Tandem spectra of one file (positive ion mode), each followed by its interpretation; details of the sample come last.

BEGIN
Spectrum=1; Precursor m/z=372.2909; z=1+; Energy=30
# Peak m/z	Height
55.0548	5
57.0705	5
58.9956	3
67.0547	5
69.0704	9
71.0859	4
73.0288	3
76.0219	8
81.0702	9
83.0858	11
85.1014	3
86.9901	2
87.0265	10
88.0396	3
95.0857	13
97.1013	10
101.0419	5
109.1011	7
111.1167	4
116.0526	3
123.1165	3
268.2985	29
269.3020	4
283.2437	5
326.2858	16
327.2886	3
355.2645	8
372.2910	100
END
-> Ion C21H42NO2S+, likely [M+H]+ of C21H41NO2S; structure open. Class: Carboxylic acids and derivatives. Confidence 0.92. Elutes at 12.5 min.
Candidates for C21H41NO2S [M+H]+, with the chance of each: CCCCCCCCCCCCCCCCCC1NC(C(=O)O)CS1 (in silico) 20%; none of these 80%
Annotated peaks: 55.0548 C4H7+; 57.0705 C4H9+; 58.9956 C2H3S+; 67.0547 C5H7+; 69.0704 C5H9+; 71.0859 C5H11+; 73.0288 C3H5O2+; 76.0219 C2H6NS+; 81.0702 C6H9+; 83.0858 C6H11+; 85.1014 C6H13+; 86.9901 C3H3OS+; 87.0265 C4H7S+; 88.0396 C3H6NO2+; 95.0857 C7H11+; 97.1013 C7H13+; 101.0419 C5H9S+; 109.1011 C8H13+; 111.1167 C8H15+; 116.0526 C5H10NS+; 123.1165 C9H15+; 268.2985 C18H38N+; 372.2910 C21H42NO2S+ precursor

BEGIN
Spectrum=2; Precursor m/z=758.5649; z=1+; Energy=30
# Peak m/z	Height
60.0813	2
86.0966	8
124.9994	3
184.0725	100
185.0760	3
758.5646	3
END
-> [M+H]+ of PC 34:2, C42H80NO8P (rule-based lipid annotation). Elutes at 12.5 min.
Annotated peaks: 86.0966 C5H12N+; 184.0725 C5H15NO4P+; 758.5646 C42H81NO8P+ precursor

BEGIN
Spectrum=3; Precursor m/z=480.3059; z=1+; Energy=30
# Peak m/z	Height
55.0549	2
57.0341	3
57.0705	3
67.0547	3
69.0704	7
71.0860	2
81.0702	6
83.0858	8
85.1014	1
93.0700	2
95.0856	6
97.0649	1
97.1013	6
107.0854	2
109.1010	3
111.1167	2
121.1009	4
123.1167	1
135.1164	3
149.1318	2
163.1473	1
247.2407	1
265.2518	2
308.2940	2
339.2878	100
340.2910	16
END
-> Level 3: LPE 18:1 | C23H46NO7P | [M+H]+. The chain is known only by its carbons and double bonds. Elutes at 12.5 min.
Annotated peaks: 69.0704 C5H9+; 81.0702 C6H9+; 83.0858 C6H11+; 95.0856 C7H11+; 97.1013 C7H13+; 121.1009 C9H13+; 339.2878 C21H39O3+

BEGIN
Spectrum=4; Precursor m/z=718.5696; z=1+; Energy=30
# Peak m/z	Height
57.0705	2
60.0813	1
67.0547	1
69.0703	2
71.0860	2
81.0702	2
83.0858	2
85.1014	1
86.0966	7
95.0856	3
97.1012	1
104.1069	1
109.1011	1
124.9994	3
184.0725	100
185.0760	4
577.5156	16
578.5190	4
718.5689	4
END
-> [M+H]+ of PC O-32:1, C40H80NO7P (rule-based lipid annotation). Elutes at 12.5 min.
Annotated peaks: 86.0966 C5H12N+; 184.0725 C5H15NO4P+; 718.5689 C40H81NO7P+ precursor

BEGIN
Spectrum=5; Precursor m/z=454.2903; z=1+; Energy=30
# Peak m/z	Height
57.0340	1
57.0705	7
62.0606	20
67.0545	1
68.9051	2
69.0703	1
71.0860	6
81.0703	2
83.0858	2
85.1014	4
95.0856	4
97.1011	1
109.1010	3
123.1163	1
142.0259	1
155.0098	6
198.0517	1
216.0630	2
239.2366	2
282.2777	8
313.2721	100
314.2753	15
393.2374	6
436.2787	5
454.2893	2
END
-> Level 3: LPE 16:0 | C21H44NO7P | [M+H]+. Elutes at 12.5 min.
Annotated peaks: 57.0705 C4H9+; 62.0606 C2H8NO+; 71.0860 C5H11+; 155.0098 C3H8O5P+; 282.2777 C18H36NO+; 313.2721 C19H37O3+; 454.2893 C21H45NO7P+ precursor

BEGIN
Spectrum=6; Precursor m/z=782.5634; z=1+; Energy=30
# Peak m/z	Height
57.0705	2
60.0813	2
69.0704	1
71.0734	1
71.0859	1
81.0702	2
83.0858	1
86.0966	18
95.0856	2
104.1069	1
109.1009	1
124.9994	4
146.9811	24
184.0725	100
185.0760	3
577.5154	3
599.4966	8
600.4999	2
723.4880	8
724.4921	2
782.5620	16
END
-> Composition C42H82NNaO8P+; not identified further. Confidence 0.95. Elutes at 12.6 min.
Annotated peaks: 86.0966 C5H12N+; 146.9811 C2H5NaO4P+; 782.5620 C42H82NNaO8P+ precursor

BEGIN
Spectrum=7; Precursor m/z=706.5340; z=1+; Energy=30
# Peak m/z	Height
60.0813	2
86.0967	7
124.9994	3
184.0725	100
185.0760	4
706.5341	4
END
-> Lipid: PC 30:0 (C38H76NO8P, [M+H]+). Elutes at 12.6 min.
Annotated peaks: 86.0967 C5H12N+; 184.0725 C5H15NO4P+; 706.5341 C38H77NO8P+ precursor

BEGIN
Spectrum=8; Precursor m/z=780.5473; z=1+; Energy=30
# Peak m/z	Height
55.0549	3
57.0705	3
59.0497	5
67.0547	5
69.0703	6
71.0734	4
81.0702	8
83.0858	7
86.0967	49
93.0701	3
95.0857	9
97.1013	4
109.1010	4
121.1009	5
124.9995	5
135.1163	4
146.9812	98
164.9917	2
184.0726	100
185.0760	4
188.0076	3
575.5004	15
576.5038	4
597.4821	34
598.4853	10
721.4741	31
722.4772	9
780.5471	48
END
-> Composition C42H80NNaO8P+; not identified further. Class: Glycerophospholipids. Confidence 0.99. Elutes at 12.6 min.
Annotated peaks: 59.0497 C3H7O+; 67.0547 C5H7+; 69.0703 C5H9+; 81.0702 C6H9+; 83.0858 C6H11+; 86.0967 C5H12N+; 95.0857 C7H11+; 97.1013 C7H13+; 109.1010 C8H13+; 121.1009 C9H13+; 146.9812 C2H5NaO4P+; 721.4741 C39H71NaO8P+ (C3H9N lost); 780.5471 C42H80NNaO8P+ precursor

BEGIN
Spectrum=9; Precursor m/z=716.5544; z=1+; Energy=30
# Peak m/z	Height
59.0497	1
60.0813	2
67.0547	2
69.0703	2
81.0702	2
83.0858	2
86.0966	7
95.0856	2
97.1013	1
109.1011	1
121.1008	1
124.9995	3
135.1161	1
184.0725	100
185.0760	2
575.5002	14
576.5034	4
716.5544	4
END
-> Lipid: PC O-32:2 (C40H78NO7P, [M+H]+). Sum composition; the individual chains are not resolved. Elutes at 12.6 min.
Annotated peaks: 86.0966 C5H12N+; 184.0725 C5H15NO4P+; 716.5544 C40H79NO7P+ precursor

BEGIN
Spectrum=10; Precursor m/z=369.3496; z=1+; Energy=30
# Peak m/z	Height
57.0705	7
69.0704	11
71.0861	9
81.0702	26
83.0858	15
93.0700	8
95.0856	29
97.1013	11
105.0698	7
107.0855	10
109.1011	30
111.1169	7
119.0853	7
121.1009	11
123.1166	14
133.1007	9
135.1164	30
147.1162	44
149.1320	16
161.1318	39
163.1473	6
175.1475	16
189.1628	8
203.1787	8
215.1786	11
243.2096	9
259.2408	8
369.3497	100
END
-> Composition C27H45+; not identified further. Class: Steroids and steroid derivatives. Confidence 1.00. Elutes at 12.6 min.
Annotated peaks: 57.0705 C4H9+; 69.0704 C5H9+; 71.0861 C5H11+; 81.0702 C6H9+; 83.0858 C6H11+; 93.0700 C7H9+; 95.0856 C7H11+; 97.1013 C7H13+; 105.0698 C8H9+; 107.0855 C8H11+; 109.1011 C8H13+; 111.1169 C8H15+; 119.0853 C9H11+; 121.1009 C9H13+; 123.1166 C9H15+; 133.1007 C10H13+; 135.1164 C10H15+; 147.1162 C11H15+; 149.1320 C11H17+; 161.1318 C12H17+; 163.1473 C12H19+; 175.1475 C13H19+; 189.1628 C14H21+; 203.1787 C15H23+; 215.1786 C16H23+; 243.2096 C18H27+; 259.2408 C19H31+; 369.3497 C27H45+ precursor

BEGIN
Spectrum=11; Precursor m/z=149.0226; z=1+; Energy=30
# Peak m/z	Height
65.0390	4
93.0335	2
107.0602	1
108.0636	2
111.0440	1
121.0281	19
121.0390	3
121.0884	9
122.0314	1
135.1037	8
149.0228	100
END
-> Composition C8H5O3+; not identified further. Confidence 0.99. Elutes at 12.6 min.
Annotated peaks: 65.0390 C5H5+ (C3O3 lost); 93.0335 C6H5O+ (C2O2 lost); 121.0281 C7H5O2+ (CO lost); 149.0228 C8H5O3+ precursor

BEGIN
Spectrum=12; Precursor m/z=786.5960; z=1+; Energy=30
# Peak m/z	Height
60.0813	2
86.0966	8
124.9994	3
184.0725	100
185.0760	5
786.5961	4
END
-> Lipid: PC 36:2 (C44H84NO8P, [M+H]+). Elutes at 12.6 min.
Annotated peaks: 86.0966 C5H12N+; 184.0725 C5H15NO4P+; 786.5961 C44H85NO8P+ precursor

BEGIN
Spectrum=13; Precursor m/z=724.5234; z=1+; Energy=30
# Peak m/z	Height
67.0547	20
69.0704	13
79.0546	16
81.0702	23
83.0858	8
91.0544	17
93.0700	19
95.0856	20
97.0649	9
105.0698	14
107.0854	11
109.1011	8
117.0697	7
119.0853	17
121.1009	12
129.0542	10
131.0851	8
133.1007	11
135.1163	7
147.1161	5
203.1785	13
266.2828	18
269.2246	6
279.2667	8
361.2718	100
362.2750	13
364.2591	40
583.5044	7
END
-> [M+H]+ of PE O-36:5, C41H74NO7P. Confidence 0.98. Elutes at 12.6 min.
Annotated peaks: 67.0547 C5H7+; 69.0704 C5H9+; 79.0546 C6H7+; 81.0702 C6H9+; 83.0858 C6H11+; 91.0544 C7H7+; 93.0700 C7H9+; 95.0856 C7H11+; 97.0649 C6H9O+; 105.0698 C8H9+; 107.0854 C8H11+; 109.1011 C8H13+; 117.0697 C9H9+; 119.0853 C9H11+; 121.1009 C9H13+; 129.0542 C6H9O3+; 131.0851 C10H11+; 133.1007 C10H13+; 135.1163 C10H15+; 147.1161 C11H15+; 203.1785 C15H23+; 266.2828 C18H36N+; 361.2718 C23H37O3+; 364.2591 C22H36O4+•

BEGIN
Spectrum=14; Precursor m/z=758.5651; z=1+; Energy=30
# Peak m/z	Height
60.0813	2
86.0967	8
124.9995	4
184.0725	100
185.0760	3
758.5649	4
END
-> PC 34:2, C42H80NO8P, [M+H]+; phosphatidylcholine by its class-specific fragments. Elutes at 12.6 min.
Annotated peaks: 86.0967 C5H12N+; 184.0725 C5H15NO4P+; 758.5649 C42H81NO8P+ precursor

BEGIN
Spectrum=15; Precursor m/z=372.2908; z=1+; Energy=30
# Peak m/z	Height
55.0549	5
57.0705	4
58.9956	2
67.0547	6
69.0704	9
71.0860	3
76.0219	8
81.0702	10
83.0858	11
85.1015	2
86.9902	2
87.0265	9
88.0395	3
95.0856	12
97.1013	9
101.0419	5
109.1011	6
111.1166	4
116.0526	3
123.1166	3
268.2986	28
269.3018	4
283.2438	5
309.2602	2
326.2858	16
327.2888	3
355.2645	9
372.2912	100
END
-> Ion C21H42NO2S+, likely [M+H]+ of C21H41NO2S; structure open. Class: Carboxylic acids and derivatives. Confidence 0.92. Elutes at 12.6 min.
Candidates for C21H41NO2S [M+H]+, with the chance of each: CCCCCCCCCCCCCCCCCC1NC(C(=O)O)CS1 (in silico) 20%; none of these 80%
Annotated peaks: 55.0549 C4H7+; 57.0705 C4H9+; 58.9956 C2H3S+; 67.0547 C5H7+; 69.0704 C5H9+; 71.0860 C5H11+; 76.0219 C2H6NS+; 81.0702 C6H9+; 83.0858 C6H11+; 85.1015 C6H13+; 86.9902 C3H3OS+; 87.0265 C4H7S+; 88.0395 C3H6NO2+; 95.0856 C7H11+; 97.1013 C7H13+; 101.0419 C5H9S+; 109.1011 C8H13+; 111.1166 C8H15+; 116.0526 C5H10NS+; 123.1166 C9H15+; 268.2986 C18H38N+; 309.2602 C20H37S+ (CH5NO2 lost); 372.2912 C21H42NO2S+ precursor

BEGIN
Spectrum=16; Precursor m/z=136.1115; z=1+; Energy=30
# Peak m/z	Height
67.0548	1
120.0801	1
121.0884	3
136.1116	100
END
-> Composition C9H14N+; not identified further. Confidence 1.00. Elutes at 12.6 min.
Annotated peaks: 67.0548 C5H7+ (C4H7N lost); 120.0801 C8H10N+ (CH4 lost); 121.0884 C8H11N+•; 136.1116 C9H14N+ precursor

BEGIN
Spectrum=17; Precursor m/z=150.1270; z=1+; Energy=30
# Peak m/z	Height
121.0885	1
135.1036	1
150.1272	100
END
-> Composition C10H16N+; not identified further. Confidence 1.00. Elutes at 12.6 min.
Annotated peaks: 121.0885 C8H11N+•; 135.1036 C9H13N+•; 150.1272 C10H16N+ precursor

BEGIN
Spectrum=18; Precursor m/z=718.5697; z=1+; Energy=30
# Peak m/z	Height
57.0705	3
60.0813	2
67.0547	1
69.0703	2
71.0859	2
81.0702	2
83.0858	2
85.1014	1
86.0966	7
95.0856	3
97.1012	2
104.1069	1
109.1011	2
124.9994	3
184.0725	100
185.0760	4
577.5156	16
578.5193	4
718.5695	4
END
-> ether phosphatidylcholine; PC O-32:1; C40H80NO7P; [M+H]+. Elutes at 12.6 min.
Annotated peaks: 86.0966 C5H12N+; 184.0725 C5H15NO4P+; 718.5695 C40H81NO7P+ precursor

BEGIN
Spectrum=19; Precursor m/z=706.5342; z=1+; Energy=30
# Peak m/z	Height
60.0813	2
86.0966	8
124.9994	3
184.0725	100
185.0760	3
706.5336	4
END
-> Level 3: PC 30:0 | C38H76NO8P | [M+H]+. Elutes at 12.7 min.
Annotated peaks: 86.0966 C5H12N+; 184.0725 C5H15NO4P+; 706.5336 C38H77NO8P+ precursor

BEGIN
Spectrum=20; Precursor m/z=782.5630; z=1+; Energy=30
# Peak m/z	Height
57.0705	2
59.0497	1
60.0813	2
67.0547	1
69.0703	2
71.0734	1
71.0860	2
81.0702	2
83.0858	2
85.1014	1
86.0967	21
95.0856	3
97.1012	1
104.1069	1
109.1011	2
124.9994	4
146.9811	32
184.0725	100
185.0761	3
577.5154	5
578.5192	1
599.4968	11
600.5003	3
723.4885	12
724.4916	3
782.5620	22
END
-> Composition C42H82NNaO8P+; not identified further. Confidence 0.95. Elutes at 12.7 min.
Annotated peaks: 86.0967 C5H12N+; 146.9811 C2H5NaO4P+; 577.5154 C35H70NaO4+; 782.5620 C42H82NNaO8P+ precursor

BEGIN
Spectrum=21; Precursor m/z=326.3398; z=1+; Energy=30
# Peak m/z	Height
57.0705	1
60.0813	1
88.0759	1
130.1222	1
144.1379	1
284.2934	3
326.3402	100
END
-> Ion C21H44NO+, likely [M+H]+ of C21H43NO; structure open. Class: Fatty Acyls. Confidence 0.96. Elutes at 12.7 min.
Candidates for C21H43NO [M+H]+, with the chance of each: N-propan-2-yloctadecanamide, CCCCCCCCCCCCCCCCCC(=O)NC(C)C 11%; N-propyloctadecanamide, CCCCCCCCCCCCCCCCCC(=O)NCCC 9%; N-ethyl-N-methyloctadecanamide, CCCCCCCCCCCCCCCCCC(=O)N(C)CC 5%; none of these 75%
Annotated peaks: 57.0705 C4H9+; 60.0813 C3H10N+; 88.0759 C4H10NO+; 130.1222 C7H16NO+; 144.1379 C8H18NO+; 284.2934 C18H38NO+ (C3H6 lost); 326.3402 C21H44NO+ precursor

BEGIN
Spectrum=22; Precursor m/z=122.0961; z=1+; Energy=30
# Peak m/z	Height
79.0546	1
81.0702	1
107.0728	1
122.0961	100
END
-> Composition C8H12N+; not identified further. Confidence 1.00. Elutes at 12.7 min.
Annotated peaks: 79.0546 C6H7+ (C2H5N lost); 81.0702 C6H9+ (C2H3N lost); 107.0728 C7H9N+•; 122.0961 C8H12N+ precursor

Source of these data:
Species: Homo sapiens
Time: 72 h pyruvate deprivation
Material: colorectal cancer cells
Treatment: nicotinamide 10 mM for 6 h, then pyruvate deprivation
Method: positive mode, HSS T3 reversed phase
Strain: RKO
Sample metadata: genotype: wild-type
Title: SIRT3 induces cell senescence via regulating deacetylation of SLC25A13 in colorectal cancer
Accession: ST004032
